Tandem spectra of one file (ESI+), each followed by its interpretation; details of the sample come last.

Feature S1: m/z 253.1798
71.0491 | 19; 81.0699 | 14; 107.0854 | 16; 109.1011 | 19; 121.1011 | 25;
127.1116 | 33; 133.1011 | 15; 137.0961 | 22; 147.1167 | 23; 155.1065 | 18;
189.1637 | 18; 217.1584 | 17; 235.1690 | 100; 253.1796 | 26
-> Composition C15H25O3+; not identified further. RT 227 s.
Fragment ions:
- m/z 253.1796 precursor
- m/z 235.1690 C15H23O2+ (H2O lost)
- m/z 217.1584 C15H21O+ (2 H2O lost)
- m/z 189.1637 C14H21+ (CH2O2 + H2O lost)
- m/z 155.1065 C9H15O2+ (C6H10O lost)
- m/z 147.1167 C11H15+
- m/z 137.0961 C9H13O+
- m/z 133.1011 C10H13+
- m/z 127.1116 C8H15O+
- m/z 109.1011 C8H13+
- m/z 107.0854 C8H11+
- m/z 81.0699 C6H9+
- m/z 71.0491 C4H7O+

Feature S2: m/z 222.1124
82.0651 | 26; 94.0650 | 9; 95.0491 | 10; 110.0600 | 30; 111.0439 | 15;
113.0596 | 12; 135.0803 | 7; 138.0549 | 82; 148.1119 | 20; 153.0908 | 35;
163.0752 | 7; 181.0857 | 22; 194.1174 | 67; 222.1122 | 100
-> Composition C12H16NO3+; not identified further. RT 227 s.
Fragment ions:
- m/z 222.1122 precursor
- m/z 194.1174 C11H16NO2+ (CO lost)
- m/z 181.0857 C10H13O3+ (C2H3N lost)
- m/z 163.0752 C10H11O2+ (C2H5NO lost)
- m/z 153.0908 C9H13O2+ (C3H3NO lost)
- m/z 148.1119 C10H14N+ (C2H2O3 lost)
- m/z 138.0549 C7H8NO2+ (C5H8O lost)
- m/z 135.0803 C9H11O+ (C3H5NO2 lost)
- m/z 113.0596 C6H9O2+
- m/z 111.0439 C6H7O2+
- m/z 110.0600 C6H8NO+
- m/z 95.0491 C6H7O+
- m/z 94.0650 C6H8N+
- m/z 82.0651 C5H8N+

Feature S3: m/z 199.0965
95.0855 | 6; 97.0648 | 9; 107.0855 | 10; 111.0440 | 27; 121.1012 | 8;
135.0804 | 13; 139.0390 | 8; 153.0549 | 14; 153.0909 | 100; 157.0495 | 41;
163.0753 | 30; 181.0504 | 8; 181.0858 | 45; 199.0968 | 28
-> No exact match. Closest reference: Frequentin, CCCC=CC=CC1CC(O)C(O)C(=O)C1C=O ([M+H]+ 253.1434), shifted by -54.0470 (-C4H6). (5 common, 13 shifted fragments) Formula C10H14O4, [M+H]+. The scaffold is a hypothesis. RT 211 s.
Fragment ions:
- m/z 199.0968 precursor
- m/z 181.0858 C10H13O3+ (H2O lost)
- m/z 163.0753 C10H11O2+ (2 H2O lost)
- m/z 157.0495 C7H9O4+ (C3H6 lost)
- m/z 153.0909 C9H13O2+ (CH2O2 lost)
- m/z 139.0390 C7H7O3+ (C3H8O lost)
- m/z 135.0804 C9H11O+ (CH2O2 + H2O lost)
- m/z 111.0440 C6H7O2+ (C4H8O2 lost)
- m/z 107.0855 C8H11+ (C2H4O4 lost)

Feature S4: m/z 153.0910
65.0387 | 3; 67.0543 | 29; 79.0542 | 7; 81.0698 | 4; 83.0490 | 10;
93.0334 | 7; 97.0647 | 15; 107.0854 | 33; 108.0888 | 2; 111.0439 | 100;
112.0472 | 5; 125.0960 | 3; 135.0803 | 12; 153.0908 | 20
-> Composition C9H13O2+; not identified further. RT 227 s.
Fragment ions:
- m/z 153.0908 precursor
- m/z 135.0803 C9H11O+ (H2O lost)
- m/z 111.0439 C6H7O2+ (C3H6 lost)
- m/z 107.0854 C8H11+ (CH2O2 lost)
- m/z 97.0647 C6H9O+ (C3H4O lost)
- m/z 93.0334 C6H5O+ (C3H8O lost)
- m/z 83.0490 C5H7O+ (C4H6O lost)
- m/z 81.0698 C6H9+ (C3H4O2 lost)
- m/z 79.0542 C6H7+ (C3H6O2 lost)
- m/z 67.0543 C5H7+ (C4H6O2 lost)

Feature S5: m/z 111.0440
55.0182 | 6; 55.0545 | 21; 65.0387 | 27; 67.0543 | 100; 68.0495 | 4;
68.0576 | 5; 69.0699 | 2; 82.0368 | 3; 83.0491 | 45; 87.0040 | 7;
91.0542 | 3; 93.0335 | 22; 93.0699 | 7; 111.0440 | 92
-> Composition C6H7O2+; not identified further. May be an in-source fragment of S2. RT 228 s.
Fragment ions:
- m/z 111.0440 precursor
- m/z 93.0335 C6H5O+ (H2O lost)
- m/z 83.0491 C5H7O+ (CO lost)
- m/z 67.0543 C5H7+ (CO2 lost)
- m/z 65.0387 C5H5+ (CH2O2 lost)
- m/z 55.0545 C4H7+ (C2O2 lost)
- m/z 55.0182 C3H3O+ (C3H4O lost)

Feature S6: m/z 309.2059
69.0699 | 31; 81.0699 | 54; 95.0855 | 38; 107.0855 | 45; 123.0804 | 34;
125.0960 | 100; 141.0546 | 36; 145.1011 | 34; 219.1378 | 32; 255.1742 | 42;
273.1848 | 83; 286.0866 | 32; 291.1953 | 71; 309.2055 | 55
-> Composition C18H29O4+; not identified further. RT 234 s.
Fragment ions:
- m/z 309.2055 precursor
- m/z 291.1953 C18H27O3+ (H2O lost)
- m/z 273.1848 C18H25O2+ (2 H2O lost)
- m/z 255.1742 C18H23O+ (3 H2O lost)
- m/z 219.1378 C14H19O2+ (C4H10O2 lost)
- m/z 145.1011 C11H13+
- m/z 141.0546 C7H9O3+
- m/z 125.0960 C8H13O+
- m/z 123.0804 C8H11O+
- m/z 107.0855 C8H11+
- m/z 95.0855 C7H11+
- m/z 81.0699 C6H9+
- m/z 69.0699 C5H9+

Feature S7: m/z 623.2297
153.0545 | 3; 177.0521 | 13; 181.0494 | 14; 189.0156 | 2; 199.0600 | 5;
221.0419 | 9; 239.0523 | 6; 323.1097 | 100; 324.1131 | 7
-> Composition C28H40NaO14+; not identified further. RT 220 s.
Fragment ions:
- m/z 323.1097 C14H20NaO7+
- m/z 239.0523 C9H12NaO6+
- m/z 221.0419 C9H10NaO5+
- m/z 199.0600 C9H11O5+
- m/z 181.0494 C9H9O4+
- m/z 177.0521 C8H10NaO3+

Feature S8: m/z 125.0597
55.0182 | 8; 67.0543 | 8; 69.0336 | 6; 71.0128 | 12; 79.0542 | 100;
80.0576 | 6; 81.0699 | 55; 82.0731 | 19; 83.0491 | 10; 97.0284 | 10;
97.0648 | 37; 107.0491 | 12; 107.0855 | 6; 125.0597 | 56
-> Composition C7H9O2+; not identified further. RT 230 s.
Fragment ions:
- m/z 125.0597 precursor
- m/z 107.0491 C7H7O+ (H2O lost)
- m/z 97.0648 C6H9O+ (CO lost)
- m/z 97.0284 C5H5O2+ (C2H4 lost)
- m/z 83.0491 C5H7O+ (C2H2O lost)
- m/z 81.0699 C6H9+ (CO2 lost)
- m/z 79.0542 C6H7+ (CH2O2 lost)
- m/z 71.0128 C3H3O2+ (C4H6 lost)
- m/z 69.0336 C4H5O+ (C3H4O lost)
- m/z 67.0543 C5H7+ (C2H2O2 lost)
- m/z 55.0182 C3H3O+ (C4H6O lost)

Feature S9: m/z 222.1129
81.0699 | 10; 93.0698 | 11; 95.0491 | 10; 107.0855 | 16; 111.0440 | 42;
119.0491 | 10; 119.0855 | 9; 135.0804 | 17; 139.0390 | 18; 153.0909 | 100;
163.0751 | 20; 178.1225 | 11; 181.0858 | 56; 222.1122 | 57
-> Composition C12H16NO3+; not identified further. RT 215 s.
Fragment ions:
- m/z 222.1122 precursor
- m/z 181.0858 C10H13O3+ (C2H3N lost)
- m/z 178.1225 C11H16NO+ (CO2 lost)
- m/z 163.0751 C10H11O2+ (C2H5NO lost)
- m/z 153.0909 C9H13O2+ (C3H3NO lost)
- m/z 139.0390 C7H7O3+ (C5H9N lost)
- m/z 135.0804 C9H11O+ (C3H5NO2 lost)
- m/z 119.0855 C9H11+
- m/z 119.0491 C8H7O+
- m/z 111.0440 C6H7O2+
- m/z 107.0855 C8H11+
- m/z 95.0491 C6H7O+
- m/z 93.0698 C7H9+
- m/z 81.0699 C6H9+

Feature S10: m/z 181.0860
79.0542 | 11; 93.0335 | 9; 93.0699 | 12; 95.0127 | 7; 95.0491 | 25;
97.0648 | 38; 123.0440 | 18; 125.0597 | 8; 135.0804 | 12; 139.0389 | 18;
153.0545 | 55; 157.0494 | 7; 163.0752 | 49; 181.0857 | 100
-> Composition C10H13O3+; not identified further. RT 230 s.
Fragment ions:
- m/z 181.0857 precursor
- m/z 163.0752 C10H11O2+ (H2O lost)
- m/z 153.0545 C8H9O3+ (C2H4 lost)
- m/z 139.0389 C7H7O3+ (C3H6 lost)
- m/z 135.0804 C9H11O+ (CH2O2 lost)
- m/z 125.0597 C7H9O2+ (C3H4O lost)
- m/z 123.0440 C7H7O2+ (C3H6O lost)
- m/z 97.0648 C6H9O+ (C4H4O2 lost)
- m/z 95.0491 C6H7O+ (C4H6O2 lost)
- m/z 95.0127 C5H3O2+ (C5H10O lost)
- m/z 93.0699 C7H9+ (C3H4O3 lost)
- m/z 93.0335 C6H5O+ (C4H8O2 lost)
- m/z 79.0542 C6H7+

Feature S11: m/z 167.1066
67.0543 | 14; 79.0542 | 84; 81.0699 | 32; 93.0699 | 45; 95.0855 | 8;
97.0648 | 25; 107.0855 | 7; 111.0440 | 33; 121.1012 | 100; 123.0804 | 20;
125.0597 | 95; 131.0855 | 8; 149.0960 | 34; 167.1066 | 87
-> Composition C10H15O2+; not identified further. RT 212 s.
Fragment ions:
- m/z 167.1066 precursor
- m/z 149.0960 C10H13O+ (H2O lost)
- m/z 131.0855 C10H11+ (2 H2O lost)
- m/z 125.0597 C7H9O2+ (C3H6 lost)
- m/z 123.0804 C8H11O+ (C2H4O lost)
- m/z 111.0440 C6H7O2+ (C4H8 lost)
- m/z 107.0855 C8H11+ (C2H4O2 lost)
- m/z 97.0648 C6H9O+ (C4H6O lost)
- m/z 95.0855 C7H11+ (C3H4O2 lost)
- m/z 93.0699 C7H9+ (C3H6O2 lost)
- m/z 81.0699 C6H9+ (C4H6O2 lost)
- m/z 79.0542 C6H7+ (C4H8O2 lost)
- m/z 67.0543 C5H7+

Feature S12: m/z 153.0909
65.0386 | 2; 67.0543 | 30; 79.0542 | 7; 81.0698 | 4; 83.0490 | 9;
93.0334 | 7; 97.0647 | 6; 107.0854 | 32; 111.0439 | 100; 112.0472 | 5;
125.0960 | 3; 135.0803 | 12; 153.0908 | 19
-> Composition C9H13O2+; not identified further. RT 217 s.
Fragment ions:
- m/z 153.0908 precursor
- m/z 135.0803 C9H11O+ (H2O lost)
- m/z 111.0439 C6H7O2+ (C3H6 lost)
- m/z 107.0854 C8H11+ (CH2O2 lost)
- m/z 97.0647 C6H9O+ (C3H4O lost)
- m/z 93.0334 C6H5O+ (C3H8O lost)
- m/z 83.0490 C5H7O+ (C4H6O lost)
- m/z 81.0698 C6H9+ (C3H4O2 lost)
- m/z 79.0542 C6H7+ (C3H6O2 lost)
- m/z 67.0543 C5H7+ (C4H6O2 lost)

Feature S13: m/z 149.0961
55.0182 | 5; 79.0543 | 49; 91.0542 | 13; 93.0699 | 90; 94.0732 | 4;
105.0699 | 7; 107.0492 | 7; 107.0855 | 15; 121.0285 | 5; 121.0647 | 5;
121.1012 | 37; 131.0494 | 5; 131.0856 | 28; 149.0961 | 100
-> Composition C10H13O+; not identified further. RT 210 s.
Fragment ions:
- m/z 149.0961 precursor
- m/z 131.0856 C10H11+ (H2O lost)
- m/z 121.0647 C8H9O+ (C2H4 lost)
- m/z 107.0855 C8H11+ (C2H2O lost)
- m/z 107.0492 C7H7O+ (C3H6 lost)
- m/z 105.0699 C8H9+ (C2H4O lost)
- m/z 93.0699 C7H9+ (C3H4O lost)
- m/z 91.0542 C7H7+ (C3H6O lost)
- m/z 79.0543 C6H7+ (C4H6O lost)
- m/z 55.0182 C3H3O+ (C7H10 lost)

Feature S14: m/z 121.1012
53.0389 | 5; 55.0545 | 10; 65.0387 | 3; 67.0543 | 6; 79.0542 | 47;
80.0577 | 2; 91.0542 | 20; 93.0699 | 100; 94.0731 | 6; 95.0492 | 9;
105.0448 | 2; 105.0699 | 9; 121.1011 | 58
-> Composition C9H13+; not identified further. RT 224 s.
Fragment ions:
- m/z 105.0699 C8H9+ (CH4 lost)
- m/z 93.0699 C7H9+ (C2H4 lost)
- m/z 91.0542 C7H7+ (C2H6 lost)
- m/z 79.0542 C6H7+ (C3H6 lost)
- m/z 67.0543 C5H7+ (C4H6 lost)
- m/z 55.0545 C4H7+ (C5H6 lost)
- m/z 53.0389 C4H5+ (C5H8 lost)

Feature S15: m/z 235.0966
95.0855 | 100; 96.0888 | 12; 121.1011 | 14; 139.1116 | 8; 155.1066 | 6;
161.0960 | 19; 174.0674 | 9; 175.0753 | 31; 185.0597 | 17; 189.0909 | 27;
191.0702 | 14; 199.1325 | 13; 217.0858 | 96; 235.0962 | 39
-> Likely formula C13H14O4 ([M+H]+, ion C13H15O4+). RT 212 s.
Fragment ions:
- m/z 235.0962 precursor
- m/z 217.0858 C13H13O3+ (H2O lost)
- m/z 191.0702 C11H11O3+ (C2H4O lost)
- m/z 189.0909 C12H13O2+ (CH2O2 lost)
- m/z 185.0597 C12H9O2+ (CH6O2 lost)
- m/z 175.0753 C11H11O2+ (C2H4O2 lost)
- m/z 161.0960 C11H13O+ (C2H2O3 lost)
- m/z 95.0855 C7H11+

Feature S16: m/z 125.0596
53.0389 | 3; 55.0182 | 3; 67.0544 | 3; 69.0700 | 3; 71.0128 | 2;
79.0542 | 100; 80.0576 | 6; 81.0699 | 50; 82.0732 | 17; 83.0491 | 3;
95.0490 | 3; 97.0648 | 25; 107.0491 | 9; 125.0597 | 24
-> Composition C7H9O2+; not identified further. RT 208 s.
Fragment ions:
- m/z 125.0597 precursor
- m/z 107.0491 C7H7O+ (H2O lost)
- m/z 97.0648 C6H9O+ (CO lost)
- m/z 81.0699 C6H9+ (CO2 lost)
- m/z 79.0542 C6H7+ (CH2O2 lost)

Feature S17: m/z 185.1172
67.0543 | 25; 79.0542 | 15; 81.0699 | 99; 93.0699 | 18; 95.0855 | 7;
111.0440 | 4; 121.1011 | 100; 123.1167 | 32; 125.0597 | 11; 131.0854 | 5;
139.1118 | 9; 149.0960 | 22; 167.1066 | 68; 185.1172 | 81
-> Composition C10H17O3+; not identified further. RT 219 s.
Fragment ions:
- m/z 185.1172 precursor
- m/z 167.1066 C10H15O2+ (H2O lost)
- m/z 149.0960 C10H13O+ (2 H2O lost)
- m/z 139.1118 C9H15O+ (CH2O2 lost)
- m/z 131.0854 C10H11+ (3 H2O lost)
- m/z 125.0597 C7H9O2+ (C3H8O lost)
- m/z 123.1167 C9H15+ (CH2O3 lost)
- m/z 111.0440 C6H7O2+ (C4H10O lost)
- m/z 95.0855 C7H11+ (C3H6O3 lost)
- m/z 93.0699 C7H9+ (C3H8O3 lost)
- m/z 81.0699 C6H9+
- m/z 79.0542 C6H7+
- m/z 67.0543 C5H7+

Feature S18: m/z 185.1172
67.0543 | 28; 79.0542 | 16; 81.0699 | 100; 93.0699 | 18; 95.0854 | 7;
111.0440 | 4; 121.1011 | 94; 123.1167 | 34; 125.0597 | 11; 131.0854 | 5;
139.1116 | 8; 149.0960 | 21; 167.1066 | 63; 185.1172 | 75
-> Likely formula C10H16O3 ([M+H]+, ion C10H17O3+). RT 208 s.
Fragment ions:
- m/z 185.1172 precursor
- m/z 167.1066 C10H15O2+ (H2O lost)
- m/z 149.0960 C10H13O+ (2 H2O lost)
- m/z 139.1116 C9H15O+ (CH2O2 lost)
- m/z 131.0854 C10H11+ (3 H2O lost)
- m/z 125.0597 C7H9O2+ (C3H8O lost)
- m/z 123.1167 C9H15+ (CH2O3 lost)
- m/z 95.0854 C7H11+ (C3H6O3 lost)
- m/z 93.0699 C7H9+ (C3H8O3 lost)
- m/z 81.0699 C6H9+
- m/z 79.0542 C6H7+
- m/z 67.0543 C5H7+

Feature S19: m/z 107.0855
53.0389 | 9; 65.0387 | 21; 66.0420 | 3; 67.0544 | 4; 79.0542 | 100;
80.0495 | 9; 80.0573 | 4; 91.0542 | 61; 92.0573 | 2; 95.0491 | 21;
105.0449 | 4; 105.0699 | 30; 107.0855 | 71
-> Composition C8H11+; not identified further. RT 234 s.
Fragment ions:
- m/z 107.0855 precursor
- m/z 91.0542 C7H7+ (CH4 lost)
- m/z 79.0542 C6H7+ (C2H4 lost)
- m/z 67.0544 C5H7+ (C3H4 lost)
- m/z 65.0387 C5H5+ (C3H6 lost)
- m/z 53.0389 C4H5+ (C4H6 lost)

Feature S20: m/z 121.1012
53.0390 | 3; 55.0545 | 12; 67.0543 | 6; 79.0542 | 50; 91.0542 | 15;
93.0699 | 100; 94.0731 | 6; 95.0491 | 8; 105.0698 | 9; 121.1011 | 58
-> Composition C9H13+; not identified further. RT 214 s.
Fragment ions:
- m/z 105.0698 C8H9+ (CH4 lost)
- m/z 93.0699 C7H9+ (C2H4 lost)
- m/z 91.0542 C7H7+ (C2H6 lost)
- m/z 79.0542 C6H7+ (C3H6 lost)
- m/z 67.0543 C5H7+ (C4H6 lost)
- m/z 55.0545 C4H7+ (C5H6 lost)

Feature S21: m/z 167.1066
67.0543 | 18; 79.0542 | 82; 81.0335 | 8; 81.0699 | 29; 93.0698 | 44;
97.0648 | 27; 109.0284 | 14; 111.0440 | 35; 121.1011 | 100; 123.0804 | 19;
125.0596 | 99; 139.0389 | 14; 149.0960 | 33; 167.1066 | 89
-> Composition C10H15O2+; not identified further. RT 224 s.
Fragment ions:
- m/z 167.1066 precursor
- m/z 149.0960 C10H13O+ (H2O lost)
- m/z 125.0596 C7H9O2+ (C3H6 lost)
- m/z 123.0804 C8H11O+ (C2H4O lost)
- m/z 111.0440 C6H7O2+ (C4H8 lost)
- m/z 109.0284 C6H5O2+ (C4H10 lost)
- m/z 97.0648 C6H9O+ (C4H6O lost)
- m/z 93.0698 C7H9+ (C3H6O2 lost)
- m/z 81.0699 C6H9+ (C4H6O2 lost)
- m/z 81.0335 C5H5O+ (C5H10O lost)
- m/z 79.0542 C6H7+ (C4H8O2 lost)
- m/z 67.0543 C5H7+

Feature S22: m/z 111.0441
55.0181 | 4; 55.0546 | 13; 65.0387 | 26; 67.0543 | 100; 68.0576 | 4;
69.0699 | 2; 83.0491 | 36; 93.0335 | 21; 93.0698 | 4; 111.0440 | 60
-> Composition C6H7O2+; not identified further. RT 208 s.
Fragment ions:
- m/z 111.0440 precursor
- m/z 93.0335 C6H5O+ (H2O lost)
- m/z 83.0491 C5H7O+ (CO lost)
- m/z 67.0543 C5H7+ (CO2 lost)
- m/z 65.0387 C5H5+ (CH2O2 lost)
- m/z 55.0546 C4H7+ (C2O2 lost)

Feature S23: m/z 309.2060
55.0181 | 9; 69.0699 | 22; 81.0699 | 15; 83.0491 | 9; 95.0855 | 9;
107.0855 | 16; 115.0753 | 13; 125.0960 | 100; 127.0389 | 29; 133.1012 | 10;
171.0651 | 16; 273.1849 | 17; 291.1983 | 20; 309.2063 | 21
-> Composition C18H29O4+; not identified further. RT 223 s.
Fragment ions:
- m/z 309.2063 precursor
- m/z 273.1849 C18H25O2+ (2 H2O lost)
- m/z 171.0651 C8H11O4+
- m/z 133.1012 C10H13+
- m/z 127.0389 C6H7O3+
- m/z 125.0960 C8H13O+
- m/z 115.0753 C6H11O2+
- m/z 107.0855 C8H11+
- m/z 95.0855 C7H11+
- m/z 83.0491 C5H7O+
- m/z 81.0699 C6H9+
- m/z 69.0699 C5H9+
- m/z 55.0181 C3H3O+

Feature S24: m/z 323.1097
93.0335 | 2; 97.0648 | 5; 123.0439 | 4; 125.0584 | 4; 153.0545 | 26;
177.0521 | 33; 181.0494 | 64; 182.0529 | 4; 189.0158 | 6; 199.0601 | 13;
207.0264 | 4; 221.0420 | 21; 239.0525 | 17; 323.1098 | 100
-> Likely formula C14H20O7 ([M+Na]+, ion C14H20NaO7+). RT 219 s.
Fragment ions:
- m/z 323.1098 precursor
- m/z 239.0525 C9H12NaO6+ (C5H8O lost)
- m/z 221.0420 C9H10NaO5+
- m/z 207.0264 C8H8NaO5+
- m/z 199.0601 C9H11O5+
- m/z 189.0158 C8H6NaO4+
- m/z 181.0494 C9H9O4+
- m/z 177.0521 C8H10NaO3+
- m/z 153.0545 C8H9O3+
- m/z 123.0439 C7H7O2+
- m/z 97.0648 C6H9O+

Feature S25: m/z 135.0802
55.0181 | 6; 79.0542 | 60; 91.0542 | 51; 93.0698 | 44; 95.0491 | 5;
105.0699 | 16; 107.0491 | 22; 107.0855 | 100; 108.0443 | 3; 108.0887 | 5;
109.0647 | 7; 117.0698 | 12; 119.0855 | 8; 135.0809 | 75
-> Composition C9H11O+; not identified further. RT 212 s.
Fragment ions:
- m/z 135.0809 precursor
- m/z 117.0698 C9H9+ (H2O lost)
- m/z 109.0647 C7H9O+ (C2H2 lost)
- m/z 107.0855 C8H11+ (CO lost)
- m/z 107.0491 C7H7O+ (C2H4 lost)
- m/z 105.0699 C8H9+ (CH2O lost)
- m/z 95.0491 C6H7O+ (C3H4 lost)
- m/z 93.0698 C7H9+ (C2H2O lost)
- m/z 91.0542 C7H7+ (C2H4O lost)
- m/z 79.0542 C6H7+ (C3H4O lost)
- m/z 55.0181 C3H3O+ (C6H8 lost)

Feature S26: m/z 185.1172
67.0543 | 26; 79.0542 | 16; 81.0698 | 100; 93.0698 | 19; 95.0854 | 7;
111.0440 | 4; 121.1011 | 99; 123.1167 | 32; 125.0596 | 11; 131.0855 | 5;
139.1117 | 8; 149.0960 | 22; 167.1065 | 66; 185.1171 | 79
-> Composition C10H17O3+; not identified further. RT 230 s.
Fragment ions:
- m/z 185.1171 precursor
- m/z 167.1065 C10H15O2+ (H2O lost)
- m/z 149.0960 C10H13O+ (2 H2O lost)
- m/z 139.1117 C9H15O+ (CH2O2 lost)
- m/z 131.0855 C10H11+ (3 H2O lost)
- m/z 125.0596 C7H9O2+ (C3H8O lost)
- m/z 123.1167 C9H15+ (CH2O3 lost)
- m/z 111.0440 C6H7O2+ (C4H10O lost)
- m/z 95.0854 C7H11+ (C3H6O3 lost)
- m/z 93.0698 C7H9+ (C3H8O3 lost)
- m/z 81.0698 C6H9+
- m/z 79.0542 C6H7+
- m/z 67.0543 C5H7+

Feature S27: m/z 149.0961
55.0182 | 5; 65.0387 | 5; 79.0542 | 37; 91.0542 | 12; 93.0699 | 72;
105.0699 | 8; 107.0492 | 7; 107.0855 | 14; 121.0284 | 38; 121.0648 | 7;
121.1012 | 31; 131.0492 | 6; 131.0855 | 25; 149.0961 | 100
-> Composition C10H13O+; not identified further. RT 226 s.
Possible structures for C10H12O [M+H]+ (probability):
- Mesitaldehyde, Cc1cc(C)c(C=O)c(C)c1: 4%
- Cuminaldehyde, CC(C)c1ccc(C=O)cc1: 3%
- 2,4,5-trimethylbenzaldehyde, Cc1cc(C)c(C=O)cc1C: 3%
- not listed: 90%
Fragment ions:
- m/z 149.0961 precursor
- m/z 131.0855 C10H11+ (H2O lost)
- m/z 121.0648 C8H9O+ (C2H4 lost)
- m/z 107.0855 C8H11+ (C2H2O lost)
- m/z 107.0492 C7H7O+ (C3H6 lost)
- m/z 105.0699 C8H9+ (C2H4O lost)
- m/z 93.0699 C7H9+ (C3H4O lost)
- m/z 91.0542 C7H7+ (C3H6O lost)
- m/z 79.0542 C6H7+ (C4H6O lost)
- m/z 65.0387 C5H5+ (C5H8O lost)
- m/z 55.0182 C3H3O+ (C7H10 lost)

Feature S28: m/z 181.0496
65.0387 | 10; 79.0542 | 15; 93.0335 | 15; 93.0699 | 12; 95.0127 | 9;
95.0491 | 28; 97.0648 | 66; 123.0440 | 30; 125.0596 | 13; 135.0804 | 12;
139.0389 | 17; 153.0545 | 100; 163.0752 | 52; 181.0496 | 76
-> Composition C9H9O4+; not identified further. RT 228 s.
Fragment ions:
- m/z 181.0496 precursor
- m/z 153.0545 C8H9O3+ (CO lost)
- m/z 139.0389 C7H7O3+ (C2H2O lost)
- m/z 125.0596 C7H9O2+ (C2O2 lost)
- m/z 123.0440 C7H7O2+ (C2H2O2 lost)
- m/z 97.0648 C6H9O+ (C3O3 lost)
- m/z 95.0491 C6H7O+ (C3H2O3 lost)
- m/z 95.0127 C5H3O2+ (C4H6O2 lost)
- m/z 93.0699 C7H9+ (C2O4 lost)
- m/z 93.0335 C6H5O+ (C3H4O3 lost)
- m/z 79.0542 C6H7+
- m/z 65.0387 C5H5+

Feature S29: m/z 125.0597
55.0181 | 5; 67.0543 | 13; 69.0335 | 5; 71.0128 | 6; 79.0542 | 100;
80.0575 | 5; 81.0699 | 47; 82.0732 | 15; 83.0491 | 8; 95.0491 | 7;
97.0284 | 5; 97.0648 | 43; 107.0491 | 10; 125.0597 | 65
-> Composition C7H9O2+; not identified further. RT 218 s.
Fragment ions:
- m/z 125.0597 precursor
- m/z 107.0491 C7H7O+ (H2O lost)
- m/z 97.0648 C6H9O+ (CO lost)
- m/z 97.0284 C5H5O2+ (C2H4 lost)
- m/z 95.0491 C6H7O+ (CH2O lost)
- m/z 83.0491 C5H7O+ (C2H2O lost)
- m/z 81.0699 C6H9+ (CO2 lost)
- m/z 79.0542 C6H7+ (CH2O2 lost)
- m/z 71.0128 C3H3O2+ (C4H6 lost)
- m/z 69.0335 C4H5O+ (C3H4O lost)
- m/z 67.0543 C5H7+ (C2H2O2 lost)
- m/z 55.0181 C3H3O+ (C4H6O lost)

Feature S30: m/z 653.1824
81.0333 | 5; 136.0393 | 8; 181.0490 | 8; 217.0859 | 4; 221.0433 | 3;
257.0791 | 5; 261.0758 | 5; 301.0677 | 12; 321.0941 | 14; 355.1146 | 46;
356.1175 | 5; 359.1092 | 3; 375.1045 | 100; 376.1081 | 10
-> Not annotated. RT 211 s.

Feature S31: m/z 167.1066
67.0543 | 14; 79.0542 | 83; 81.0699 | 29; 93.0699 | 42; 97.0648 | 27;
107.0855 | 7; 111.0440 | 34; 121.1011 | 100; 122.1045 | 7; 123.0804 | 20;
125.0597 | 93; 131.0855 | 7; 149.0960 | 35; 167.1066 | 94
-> Composition C10H15O2+; not identified further. RT 235 s.
Fragment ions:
- m/z 167.1066 precursor
- m/z 149.0960 C10H13O+ (H2O lost)
- m/z 131.0855 C10H11+ (2 H2O lost)
- m/z 125.0597 C7H9O2+ (C3H6 lost)
- m/z 123.0804 C8H11O+ (C2H4O lost)
- m/z 111.0440 C6H7O2+ (C4H8 lost)
- m/z 107.0855 C8H11+ (C2H4O2 lost)
- m/z 97.0648 C6H9O+ (C4H6O lost)
- m/z 93.0699 C7H9+ (C3H6O2 lost)
- m/z 81.0699 C6H9+ (C4H6O2 lost)
- m/z 79.0542 C6H7+ (C4H8O2 lost)
- m/z 67.0543 C5H7+

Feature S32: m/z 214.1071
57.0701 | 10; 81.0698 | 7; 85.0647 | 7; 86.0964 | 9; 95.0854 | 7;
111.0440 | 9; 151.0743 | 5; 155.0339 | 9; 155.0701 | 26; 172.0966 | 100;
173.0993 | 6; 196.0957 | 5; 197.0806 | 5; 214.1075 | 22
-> Composition C10H16NO4+; not identified further. RT 225 s.
Fragment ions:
- m/z 214.1075 precursor
- m/z 197.0806 C10H13O4+ (NH3 lost)
- m/z 196.0957 C10H14NO3+ (H2O lost)
- m/z 172.0966 C8H14NO3+ (C2H2O lost)
- m/z 155.0701 C8H11O3+ (C2H5NO lost)
- m/z 155.0339 C7H7O4+ (C3H9N lost)
- m/z 111.0440 C6H7O2+
- m/z 95.0854 C7H11+
- m/z 86.0964 C5H12N+
- m/z 85.0647 C5H9O+
- m/z 81.0698 C6H9+
- m/z 57.0701 C4H9+

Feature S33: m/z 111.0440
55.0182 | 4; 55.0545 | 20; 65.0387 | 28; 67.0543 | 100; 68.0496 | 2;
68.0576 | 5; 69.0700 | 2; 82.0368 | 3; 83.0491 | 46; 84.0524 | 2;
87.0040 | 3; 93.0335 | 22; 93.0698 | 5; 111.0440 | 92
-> Composition C6H7O2+; not identified further. RT 218 s.
Fragment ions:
- m/z 111.0440 precursor
- m/z 93.0335 C6H5O+ (H2O lost)
- m/z 83.0491 C5H7O+ (CO lost)
- m/z 67.0543 C5H7+ (CO2 lost)
- m/z 65.0387 C5H5+ (CH2O2 lost)
- m/z 55.0545 C4H7+ (C2O2 lost)
- m/z 55.0182 C3H3O+ (C3H4O lost)

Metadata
Organism or sample type: Alternaria
Instrument: Q Exactive
Preparation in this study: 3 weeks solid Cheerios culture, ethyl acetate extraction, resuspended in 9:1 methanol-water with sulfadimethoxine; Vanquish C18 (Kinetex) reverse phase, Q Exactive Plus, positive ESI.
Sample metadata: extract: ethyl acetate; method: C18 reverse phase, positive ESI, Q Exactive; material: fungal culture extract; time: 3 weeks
Dataset: Chemical and Genetic Fungal Diversity
Tags: LCMS, ALTERNARIA
MassIVE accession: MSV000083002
